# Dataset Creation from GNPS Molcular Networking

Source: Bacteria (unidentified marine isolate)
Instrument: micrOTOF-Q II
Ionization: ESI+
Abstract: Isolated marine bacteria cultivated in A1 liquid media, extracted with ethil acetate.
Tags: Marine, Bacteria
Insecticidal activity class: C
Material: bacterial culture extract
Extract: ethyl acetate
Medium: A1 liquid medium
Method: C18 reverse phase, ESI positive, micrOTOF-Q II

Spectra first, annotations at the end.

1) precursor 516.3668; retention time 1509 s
ABUNDANT: 514.3162, 414.3003 [C26H40NO3+ (loss of C5H10O2)]
LESS ABUNDANT: 499.3134, 498.2775, 496.3122, 469.4088, 452.3177 [C29H42NO3+ (loss of C2H8O2)], 441.4257, 416.3080, 415.2956 [C30H39O+ (loss of CH11NO4)], 414.1774, 409.2677, 397.3070 [C27H41O2+ (loss of C4H9NO3)], 379.2695, 378.2591 [C22H36NO4+ (loss of C9H14O)], 343.1447, 339.2718, 334.2214, 322.2673, 321.2456, 306.3007, 305.1992, 293.1176, 288.0793, 283.1635, 252.1423, 158.0719, 147.0760, 143.0869, 141.0610, 114.0487, 112.0863, 107.0881, 95.0717
LOW ABUNDANCE: 269.1586, 121.0964
2) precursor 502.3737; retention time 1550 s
ABUNDANT: 485.3452 [C27H49O7+ (loss of NH3)], 359.2063 [C18H31O7+ (loss of C9H21N)], 291.2309
LESS ABUNDANT: 502.3718 [precursor], 486.3478, 360.2072, 335.2544, 315.1796 [C16H27O6+ (loss of C11H25NO)], 292.2358, 271.1544 [C14H23O5+], 133.0854, 121.0636 [C8H9O+]
LOW ABUNDANCE: 487.3514, 361.2135, 273.2184, 165.0928, 117.0676, 107.0587, 105.0715, 103.0524, 91.0500
3) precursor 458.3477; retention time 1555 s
ABUNDANT: 315.1800 [C16H27O6+ (loss of C9H21N)]
LESS ABUNDANT: 442.3219, 441.3198 [C25H45O6+ (loss of NH3)], 316.1826, 291.2309, 133.0856, 121.0635 [C8H9O+]
LOW ABUNDANCE: 335.2537, 317.1875, 292.2344, 271.1522, 105.0687, 103.0512, 91.0501

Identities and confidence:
1 (516.3668): Composition C31H50NO5+; not identified further. This ion alone may not settle the call. (p = 0.91)
2 (502.3737): Likely formula C27H48O7 ([M+NH4]+, ion C27H52NO7+).
Chance of each structure for C27H48O7 [M+NH4]+: CCCCCCC(C)(C)c1ccc(OCCOCCOCCOCCOCCOCCO)cc1 (0.16); CCCCCCCCCc1ccc(OCCOCCOCCOCCOCCOCCO)cc1 (0.04); not listed (0.80)
3 (458.3477): Likely formula C25H44O6 ([M+NH4]+, ion C25H48NO6+).
Chance of each structure for C25H44O6 [M+NH4]+: CCCCCCC(C)(C)c1ccc(OCCOCCOCCOCCOCCO)cc1 (0.26); CCCCCCCCCc1ccc(OCCOCCOCCOCCOCCO)cc1 (0.11); CCCCCC(C)(CC)c1ccc(OCCOCCOCCOCCOCCO)cc1 (0.04); not listed (0.59)
